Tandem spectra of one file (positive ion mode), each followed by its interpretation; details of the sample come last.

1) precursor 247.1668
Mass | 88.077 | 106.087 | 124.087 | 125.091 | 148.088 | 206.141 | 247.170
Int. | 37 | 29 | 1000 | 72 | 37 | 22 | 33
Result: The ion is C12H19N6+. Eluted at 226 s.
Assigned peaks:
124.087 C6H10N3+
247.170 C12H19N6+ precursor

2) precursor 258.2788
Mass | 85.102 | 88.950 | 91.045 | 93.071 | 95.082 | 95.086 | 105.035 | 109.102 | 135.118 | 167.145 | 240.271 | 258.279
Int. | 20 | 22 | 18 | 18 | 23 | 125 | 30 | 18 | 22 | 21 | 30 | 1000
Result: The ion is C16H36NO+. Eluted at 297 s.
Assigned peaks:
85.102 C6H13+
95.086 C7H11+
109.102 C8H13+
240.271 C16H34N+ (H2O lost)
258.279 C16H36NO+ precursor

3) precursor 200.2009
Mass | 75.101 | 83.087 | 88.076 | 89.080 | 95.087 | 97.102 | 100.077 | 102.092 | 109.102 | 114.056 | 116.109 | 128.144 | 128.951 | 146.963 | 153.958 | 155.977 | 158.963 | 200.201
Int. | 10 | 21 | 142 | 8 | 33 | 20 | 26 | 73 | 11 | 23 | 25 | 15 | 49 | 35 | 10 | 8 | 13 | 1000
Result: C12H26NO+; most likely C12H25NO as [M+H]+. No structure assigned. Eluted at 306 s.
Assigned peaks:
83.087 C6H11+
88.076 C4H10NO+
97.102 C7H13+
100.077 C5H10NO+
102.092 C5H12NO+ (C7H14 lost)
109.102 C8H13+ (C4H13NO lost)
128.144 C8H18N+ (C4H8O lost)
200.201 C12H26NO+ precursor
Possible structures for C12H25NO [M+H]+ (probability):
N,N-Dimethyldecanamide, CCCCCCCCCC(=O)N(C)C, p=30%
Dodecanamide, CCCCCCCCCCCC(N)=O, p=10%
other, p=60%

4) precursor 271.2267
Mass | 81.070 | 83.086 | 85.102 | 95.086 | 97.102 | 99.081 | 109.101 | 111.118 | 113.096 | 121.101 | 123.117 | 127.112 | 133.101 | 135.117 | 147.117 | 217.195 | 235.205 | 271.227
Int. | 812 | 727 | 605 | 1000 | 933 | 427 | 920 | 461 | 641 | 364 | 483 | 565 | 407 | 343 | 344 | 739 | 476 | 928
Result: Level 3: related to the [M+H]+ ion of 12-Hydroxy lauric acid, O=C(O)CCCCCCCCCCCO, with +C4H6 (+54.0470 Da). So [M+H]+ of C16H30O3. The scaffold is a hypothesis. Eluted at 318 s.
Assigned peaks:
81.070 C6H9+
83.086 C6H11+
85.102 C6H13+
95.086 C7H11+
97.102 C7H13+
99.081 C6H11O+
109.101 C8H13+
113.096 C7H13O+
121.101 C9H13+
123.117 C9H15+
127.112 C8H15O+
133.101 C10H13+
135.117 C10H15+
147.117 C11H15+
271.227 C16H31O3+ precursor

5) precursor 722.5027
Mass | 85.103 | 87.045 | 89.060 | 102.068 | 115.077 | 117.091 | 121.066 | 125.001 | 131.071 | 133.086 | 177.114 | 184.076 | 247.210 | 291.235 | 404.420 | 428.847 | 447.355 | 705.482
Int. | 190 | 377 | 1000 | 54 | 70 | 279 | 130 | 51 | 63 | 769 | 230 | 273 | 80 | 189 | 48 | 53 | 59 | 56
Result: The ion is C37H72NO12+. Eluted at 325 s.
Assigned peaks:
87.045 C4H7O2+
89.060 C4H9O2+
117.091 C6H13O2+
121.066 C8H9O+
131.071 C6H11O3+
133.086 C6H13O3+
184.076 C12H10NO+
705.482 C37H69O12+ (NH3 lost)

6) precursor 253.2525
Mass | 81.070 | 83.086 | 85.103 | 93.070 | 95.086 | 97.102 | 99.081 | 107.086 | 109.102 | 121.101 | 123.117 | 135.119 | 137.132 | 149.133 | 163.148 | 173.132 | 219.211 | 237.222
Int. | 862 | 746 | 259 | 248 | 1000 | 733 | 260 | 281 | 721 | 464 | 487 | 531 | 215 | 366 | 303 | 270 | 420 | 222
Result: The ion is C17H33O+. Eluted at 331 s.
Assigned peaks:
81.070 C6H9+
83.086 C6H11+
93.070 C7H9+
95.086 C7H11+
97.102 C7H13+
99.081 C6H11O+
107.086 C8H11+
109.102 C8H13+
121.101 C9H13+
123.117 C9H15+
137.132 C10H17+
219.211 C16H27+ (CH6O lost)
237.222 C16H29O+ (CH4 lost)

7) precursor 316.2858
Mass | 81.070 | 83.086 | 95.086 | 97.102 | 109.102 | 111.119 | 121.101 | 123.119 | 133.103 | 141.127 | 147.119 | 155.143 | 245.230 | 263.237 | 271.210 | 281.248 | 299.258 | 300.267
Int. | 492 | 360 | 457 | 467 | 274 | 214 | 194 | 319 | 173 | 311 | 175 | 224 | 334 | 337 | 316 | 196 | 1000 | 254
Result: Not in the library, but it fragments like Heptadecanoyl Ethanolamide (CCCCCCCCCCCCCCCCC(=O)NCCO) offset by +1.9793 = +O -CH2. That gives C18H37NO3 ([M+H]+). The formula is firmer than the structure. Eluted at 332 s.
Assigned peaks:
81.070 C6H9+
83.086 C6H11+
95.086 C7H11+
97.102 C7H13+
109.102 C8H13+
121.101 C9H13+
263.237 C18H31O+ (2 H2O + NH3 lost)
281.248 C18H33O2+ (H2O + NH3 lost)
299.258 C18H35O3+ (NH3 lost)

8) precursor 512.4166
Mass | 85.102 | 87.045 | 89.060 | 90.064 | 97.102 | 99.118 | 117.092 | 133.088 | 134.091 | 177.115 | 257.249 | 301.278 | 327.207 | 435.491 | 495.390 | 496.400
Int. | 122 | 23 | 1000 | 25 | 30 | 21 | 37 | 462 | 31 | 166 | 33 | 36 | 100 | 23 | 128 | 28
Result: The ion is C26H58NO8+. This ion alone may not settle the call. Eluted at 332 s.
Assigned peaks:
85.102 C6H13+
89.060 C4H9O2+
177.115 C11H15NO+•
495.390 C26H55O8+ (NH3 lost)

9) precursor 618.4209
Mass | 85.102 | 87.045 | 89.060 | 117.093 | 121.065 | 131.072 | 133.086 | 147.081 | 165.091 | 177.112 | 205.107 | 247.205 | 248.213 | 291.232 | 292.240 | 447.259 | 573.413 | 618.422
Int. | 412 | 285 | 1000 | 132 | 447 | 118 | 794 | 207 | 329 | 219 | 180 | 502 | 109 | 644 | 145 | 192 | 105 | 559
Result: C32H60NO10+; most likely C32H56O10 as [M+NH4]+. No structure assigned. Eluted at 335 s.
Assigned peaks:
85.102 C6H13+
87.045 C4H7O2+
89.060 C4H9O2+
121.065 C8H9O+
133.086 C6H13O3+
147.081 C10H11O+
165.091 C10H13O2+
177.112 C8H17O4+
292.240 C19H32O2+•
447.259 C22H39O9+
618.422 C32H60NO10+ precursor
Possible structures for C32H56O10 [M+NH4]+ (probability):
CCCCCCCCCc1ccc(OCCOCCOCCOCCOCCOCCOCCOCCC(=O)O)cc1, p=30%
CCCCCCCCCc1ccc(OCCOCCOCCOCCOCCOCCOCCOCC(=O)OC)cc1, p=3%
other, p=67%

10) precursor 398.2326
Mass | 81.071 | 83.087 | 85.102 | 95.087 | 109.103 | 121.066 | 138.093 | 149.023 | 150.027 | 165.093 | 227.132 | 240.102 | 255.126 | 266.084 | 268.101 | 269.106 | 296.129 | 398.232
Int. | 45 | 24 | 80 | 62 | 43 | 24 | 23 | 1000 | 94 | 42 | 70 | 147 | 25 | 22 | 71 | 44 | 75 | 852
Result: C24H31NO4, [M+H]+: Diethylamino hydroxybenzoyl hexyl benzoate or an isomer (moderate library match). CCCCCCOC(=O)c1ccccc1C(=O)c1ccc(N(CC)CC)cc1O. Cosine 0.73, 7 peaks. Eluted at 340 s.
Assigned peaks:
149.023 C8H5O3+
240.102 C15H14NO2+
296.129 C18H18NO3+
398.232 C24H32NO4+ precursor

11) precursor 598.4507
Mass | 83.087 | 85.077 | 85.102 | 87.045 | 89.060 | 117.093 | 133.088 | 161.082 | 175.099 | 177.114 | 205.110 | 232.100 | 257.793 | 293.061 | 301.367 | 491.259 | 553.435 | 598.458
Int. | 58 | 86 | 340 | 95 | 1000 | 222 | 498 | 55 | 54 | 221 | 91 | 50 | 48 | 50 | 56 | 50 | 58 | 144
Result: C30H64NO10+; most likely C30H60O10 as [M+NH4]+. No structure assigned. Eluted at 346 s.
Assigned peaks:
83.087 C6H11+
85.102 C6H13+
87.045 C4H7O2+
89.060 C4H9O2+
161.082 C7H13O4+
553.435 C29H61O9+ (CH3NO lost)
598.458 C30H64NO10+ precursor
Possible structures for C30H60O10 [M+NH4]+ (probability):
CCCCCCCCCCCCCC(=O)OCCOCCOCCOCCOCCOCCOCCOCCO, p=22%
other, p=78%

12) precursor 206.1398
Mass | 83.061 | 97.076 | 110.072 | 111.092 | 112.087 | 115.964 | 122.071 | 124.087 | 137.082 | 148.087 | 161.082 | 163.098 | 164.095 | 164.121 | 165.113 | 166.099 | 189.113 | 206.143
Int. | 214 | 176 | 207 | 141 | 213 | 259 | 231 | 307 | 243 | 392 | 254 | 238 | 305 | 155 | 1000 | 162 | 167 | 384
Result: The ion is C10H16N5+. This ion alone may not settle the call. Eluted at 350 s.
Assigned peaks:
83.061 C4H7N2+
97.076 C5H9N2+
110.072 C5H8N3+ (C5H8N2 lost)
111.092 C6H11N2+ (C4H5N3 lost)
112.087 C5H10N3+ (C5H6N2 lost)
122.071 C6H8N3+ (C4H8N2 lost)
124.087 C6H10N3+ (C4H6N2 lost)
137.082 C6H9N4+ (C4H7N lost)
148.087 C8H10N3+ (C2H6N2 lost)
161.082 C8H9N4+ (C2H7N lost)
163.098 C8H11N4+ (C2H5N lost)
165.113 C8H13N4+ (C2H3N lost)
206.143 C10H16N5+ precursor

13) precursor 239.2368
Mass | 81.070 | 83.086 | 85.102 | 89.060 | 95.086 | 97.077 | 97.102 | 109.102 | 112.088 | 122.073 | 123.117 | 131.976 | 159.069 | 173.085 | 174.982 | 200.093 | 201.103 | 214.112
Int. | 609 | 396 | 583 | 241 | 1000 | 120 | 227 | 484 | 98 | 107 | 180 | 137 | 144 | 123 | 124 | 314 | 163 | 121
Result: The ion is C16H31O+. Eluted at 351 s.
Assigned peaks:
81.070 C6H9+
83.086 C6H11+
85.102 C6H13+
95.086 C7H11+
97.102 C7H13+
109.102 C8H13+
123.117 C9H15+

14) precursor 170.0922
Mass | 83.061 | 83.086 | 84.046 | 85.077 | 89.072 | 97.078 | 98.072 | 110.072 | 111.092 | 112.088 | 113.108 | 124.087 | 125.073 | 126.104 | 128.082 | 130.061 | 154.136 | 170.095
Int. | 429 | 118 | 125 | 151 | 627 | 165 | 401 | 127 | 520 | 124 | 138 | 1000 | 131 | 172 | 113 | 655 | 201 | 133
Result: C7H12N3O2+; most likely C7H11N3O2 as [M+H]+. No structure assigned. Eluted at 411 s.
Assigned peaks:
83.061 C4H7N2+ (C3H5NO2 lost)
83.086 C6H11+ (CHN3O2 lost)
85.077 C4H9N2+ (C3H3NO2 lost)
89.072 C3H9N2O+ (C4H3NO lost)
98.072 C4H8N3+ (C3H4O2 lost)
110.072 C5H8N3+ (C2H4O2 lost)
111.092 C6H11N2+ (CHNO2 lost)
124.087 C6H10N3+ (CH2O2 lost)
128.082 C5H10N3O+ (C2H2O lost)
130.061 C4H8N3O2+ (C3H4 lost)

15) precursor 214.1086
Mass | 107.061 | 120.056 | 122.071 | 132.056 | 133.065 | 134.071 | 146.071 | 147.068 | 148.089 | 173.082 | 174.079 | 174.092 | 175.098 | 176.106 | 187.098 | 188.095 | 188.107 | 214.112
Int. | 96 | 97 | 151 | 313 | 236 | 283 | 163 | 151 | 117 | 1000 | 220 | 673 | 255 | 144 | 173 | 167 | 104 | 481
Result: The ion is C11H12N5+. Eluted at 440 s.
Assigned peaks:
107.061 C6H7N2+
120.056 C6H6N3+ (C5H6N2 lost)
122.071 C6H8N3+ (C5H4N2 lost)
132.056 C7H6N3+ (C4H6N2 lost)
133.065 C7H7N3+•
134.071 C7H8N3+ (C4H4N2 lost)
146.071 C8H8N3+ (C3H4N2 lost)
147.068 C7H7N4+ (C4H5N lost)
173.082 C9H9N4+ (C2H3N lost)
174.079 C8H8N5+ (C3H4 lost)
187.098 C10H11N4+ (HCN lost)
188.107 C10H12N4+•
214.112 C11H12N5+ precursor

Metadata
Source given for the study: environmental samples
Acquired on: Q Exactive
Preparation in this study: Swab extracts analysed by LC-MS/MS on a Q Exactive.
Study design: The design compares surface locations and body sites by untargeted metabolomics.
This injection: area: driver; material: car surface swab
Study: MS Human habitat Group 3
Keywords: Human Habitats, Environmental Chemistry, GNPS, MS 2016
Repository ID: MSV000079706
